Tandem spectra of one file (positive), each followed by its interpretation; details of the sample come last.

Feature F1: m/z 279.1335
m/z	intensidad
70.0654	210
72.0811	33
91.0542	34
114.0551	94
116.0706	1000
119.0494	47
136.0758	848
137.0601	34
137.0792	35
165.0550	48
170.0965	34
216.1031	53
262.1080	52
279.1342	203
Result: Level 2: tyrosyl-proline | C14H18N2O4 | [M+H]+ | C1CCC(C(=O)O)N1C(=O)C(N)Cc1ccc(O)cc1. Retention 0.8 min.
Annotated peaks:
  m/z 70.0654 C4H8N+ pyrrolinium (proline/pyrrolidine immonium)
  m/z 72.0811 C4H10N+
  m/z 91.0542 C7H7+ benzyl/tropylium
  m/z 114.0551 C5H8NO2+ from *N1CCCC1C(=O)O
  m/z 116.0706 C5H10NO2+ from *N1CCCC1C(=O)O
  m/z 119.0494 C8H7O+
  m/z 136.0758 C8H10NO+ tyrosine immonium
  m/z 262.1080 C14H16NO4+ (loss of NH3)
  m/z 279.1342 C14H19N2O4+ precursor

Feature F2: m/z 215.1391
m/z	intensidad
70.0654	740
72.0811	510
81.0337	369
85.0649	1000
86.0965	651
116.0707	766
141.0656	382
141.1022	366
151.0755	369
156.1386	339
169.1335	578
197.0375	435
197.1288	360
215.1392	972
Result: The ion is C10H19N2O3+. Estimated probability 0.98. Retention 0.7 min.
Annotated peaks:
  m/z 70.0654 C4H8N+
  m/z 72.0811 C4H10N+
  m/z 81.0337 C5H5O+
  m/z 85.0649 C5H9O+
  m/z 86.0965 C5H12N+
  m/z 116.0707 C5H10NO2+ (loss of C5H9NO)
  m/z 141.0656 C6H9N2O2+ (loss of C4H10O)
  m/z 141.1022 C7H13N2O+ (loss of C3H6O2)
  m/z 151.0755 C9H11O2+ (loss of CH8N2O)
  m/z 156.1386 C9H18NO+ (loss of CHNO2)
  m/z 169.1335 C9H17N2O+ (loss of CH2O2)
  m/z 197.1288 C10H17N2O2+ (loss of H2O)
  m/z 215.1392 C10H19N2O3+ precursor

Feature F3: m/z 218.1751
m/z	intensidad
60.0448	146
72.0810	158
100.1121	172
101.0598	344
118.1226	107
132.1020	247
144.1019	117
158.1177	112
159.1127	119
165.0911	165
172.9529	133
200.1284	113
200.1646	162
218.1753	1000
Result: The ion is C11H24NO3+. Estimated probability 0.91. Retention 0.8 min.
Annotated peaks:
  m/z 60.0448 C2H6NO+
  m/z 72.0810 C4H10N+
  m/z 100.1121 C6H14N+
  m/z 101.0598 C5H9O2+
  m/z 118.1226 C6H16NO+
  m/z 132.1020 C6H14NO2+ (loss of C5H10O)
  m/z 144.1019 C7H14NO2+ (loss of C4H10O)
  m/z 158.1177 C8H16NO2+ (loss of C3H8O)
  m/z 200.1646 C11H22NO2+ (loss of H2O)
  m/z 218.1753 C11H24NO3+ precursor

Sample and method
Source given for the study: environmental samples
MS platform: Q Exactive
Preparation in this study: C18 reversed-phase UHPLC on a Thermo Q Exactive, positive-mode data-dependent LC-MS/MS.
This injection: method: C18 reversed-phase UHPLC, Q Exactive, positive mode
Dataset: EMP 500 Metabolomics
Tags: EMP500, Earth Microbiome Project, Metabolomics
